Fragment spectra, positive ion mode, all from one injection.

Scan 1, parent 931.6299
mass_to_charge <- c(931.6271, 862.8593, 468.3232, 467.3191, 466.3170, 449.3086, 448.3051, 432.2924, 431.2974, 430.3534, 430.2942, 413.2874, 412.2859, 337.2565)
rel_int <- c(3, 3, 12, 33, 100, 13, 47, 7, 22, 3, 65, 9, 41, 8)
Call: Ion formula C52H87N2O12+; adduct and structure open. Class: Steroids and steroid derivatives. Retention 282 s.
Fragment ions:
  430.2942 = C26H40NO4+
  448.3051 = C26H42NO5+
  466.3170 = C26H44NO6+
  931.6271 = C52H87N2O12+ precursor

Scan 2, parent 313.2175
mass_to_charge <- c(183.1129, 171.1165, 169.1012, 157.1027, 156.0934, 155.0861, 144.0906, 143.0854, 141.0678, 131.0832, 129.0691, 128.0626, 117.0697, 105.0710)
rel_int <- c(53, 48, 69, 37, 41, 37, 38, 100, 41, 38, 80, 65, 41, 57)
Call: Ion formula C21H29O2+; adduct and structure open. Retention 354 s.
Fragment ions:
  105.0710 = C8H9+
  117.0697 = C9H9+
  129.0691 = C10H9+
  143.0854 = C11H11+
  155.0861 = C12H11+
  157.1027 = C12H13+
  169.1012 = C13H13+
  171.1165 = C13H15+

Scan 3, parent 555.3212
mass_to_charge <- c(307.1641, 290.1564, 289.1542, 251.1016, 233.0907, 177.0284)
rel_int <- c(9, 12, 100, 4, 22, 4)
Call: Ion formula C24H54NaO8P2+; adduct and structure open. Class: Organic phosphoric acids and derivatives. Retention 371 s.
Fragment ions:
  177.0284 = C4H11NaO4P+
  233.0907 = C8H19NaO4P+

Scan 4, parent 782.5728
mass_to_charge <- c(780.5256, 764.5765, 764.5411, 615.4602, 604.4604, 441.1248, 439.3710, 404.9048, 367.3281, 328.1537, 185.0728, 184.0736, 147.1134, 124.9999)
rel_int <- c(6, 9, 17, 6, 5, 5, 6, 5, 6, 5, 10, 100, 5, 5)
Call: Lipid PC 36:4 (C44H80NO8P, [M+H]+); chains and positions are not fixed. Retention 535 s.
Fragment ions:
  124.9999 = C2H6O4P+

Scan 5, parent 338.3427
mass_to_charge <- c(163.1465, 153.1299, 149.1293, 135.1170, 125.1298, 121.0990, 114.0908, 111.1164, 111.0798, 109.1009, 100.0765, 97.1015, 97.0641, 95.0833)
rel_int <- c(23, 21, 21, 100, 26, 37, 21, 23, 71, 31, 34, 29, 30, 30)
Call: Ion formula C22H44NO+; adduct and structure open. Retention 551 s.
Fragment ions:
  97.0641 = C6H9O+
  97.1015 = C7H13+
  100.0765 = C5H10NO+
  109.1009 = C8H13+
  111.0798 = C7H11O+
  111.1164 = C8H15+
  114.0908 = C6H12NO+
  135.1170 = C10H15+
  163.1465 = C12H19+

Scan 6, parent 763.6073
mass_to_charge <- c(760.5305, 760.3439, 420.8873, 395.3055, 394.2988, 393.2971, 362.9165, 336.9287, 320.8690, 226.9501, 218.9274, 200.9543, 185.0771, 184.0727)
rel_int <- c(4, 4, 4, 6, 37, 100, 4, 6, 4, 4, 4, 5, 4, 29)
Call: Ion formula C44H84NaO8+; adduct and structure open. Class: Fatty Acyls. Retention 554 s.

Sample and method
Organism: Acropora yongei
Mass spectrometer: maXis
Preparation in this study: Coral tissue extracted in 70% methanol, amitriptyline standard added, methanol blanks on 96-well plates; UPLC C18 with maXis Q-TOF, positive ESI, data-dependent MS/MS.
Method: C18 UPLC, positive ESI, maXis Q-TOF
Material: coral tissue extract
Extract: 70% methanol
Project: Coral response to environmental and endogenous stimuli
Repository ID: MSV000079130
